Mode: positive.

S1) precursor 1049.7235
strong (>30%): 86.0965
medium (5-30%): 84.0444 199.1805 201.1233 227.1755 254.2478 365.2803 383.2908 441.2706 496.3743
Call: Peaks explained: 254.2478 C16H32NO+, 227.1755 C12H23N2O2+, 199.1805 C11H23N2O+, 86.0965 C5H12N+. C54H97N8O12+; most likely C54H96N8O12 as [M+H]+. No structure assigned. (p = 0.94). Retention time: 9.4 min.

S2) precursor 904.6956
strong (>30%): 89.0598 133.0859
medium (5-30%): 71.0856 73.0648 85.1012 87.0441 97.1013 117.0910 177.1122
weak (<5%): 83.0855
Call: Fragments: 133.0859 C6H13O3+, 89.0598 C4H9O2+, 71.0856 C5H11+. C46H98NO15+; most likely C46H94O15 as [M+NH4]+. No structure assigned. Class: Organooxygen compounds. (p = 0.95). Retention time: 9.5 min.
Candidates for C46H94O15 [M+NH4]+, with the chance of each: CCCCCCCCCCCCCCCCCCOCCOCCOCCOCCOCCOCCOCCOCCOCCOCCOCCOCCOCCOCCO 49%; something else 51%

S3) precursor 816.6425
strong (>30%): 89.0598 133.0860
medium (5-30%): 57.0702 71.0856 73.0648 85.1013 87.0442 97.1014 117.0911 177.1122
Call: Main product ions: 133.0860 C6H13O3+, 89.0598 C4H9O2+, 71.0856 C5H11+. C42H90NO13+; most likely C42H86O13 as [M+NH4]+. No structure assigned. (p = 0.98). Retention time: 9.5 min.
Candidates for C42H86O13 [M+NH4]+, with the chance of each: CCCCCCCCCCCCCCCCCCOCCOCCOCCOCCOCCOCCOCCOCCOCCOCCOCCOCCO 49%; something else 51%

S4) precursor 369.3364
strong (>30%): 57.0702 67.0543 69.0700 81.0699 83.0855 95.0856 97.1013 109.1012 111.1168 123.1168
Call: Main product ions: 109.1012 C8H13+, 95.0856 C7H11+, 81.0699 C6H9+. Composition C23H45O3+; not identified further. (p = 1.00). Retention time: 9.5 min.

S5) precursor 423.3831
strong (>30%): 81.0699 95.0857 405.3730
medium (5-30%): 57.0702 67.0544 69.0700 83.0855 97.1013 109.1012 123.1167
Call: Assigned ions: 405.3730 C27H49O2+, 95.0857 C7H11+. Composition C27H51O3+; not identified further. Class: Fatty Acyls. (p = 0.98). Retention time: 9.6 min.

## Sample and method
Source given for the study: community of bacterial strains
Acquired on: Q Exactive Plus
Extract: ethyl acetate
Setting: sponge inner cup
Material: bacterial culture ethyl acetate extract
Method: Q Exactive Plus, C18, positive mode
Medium: marine broth
Title: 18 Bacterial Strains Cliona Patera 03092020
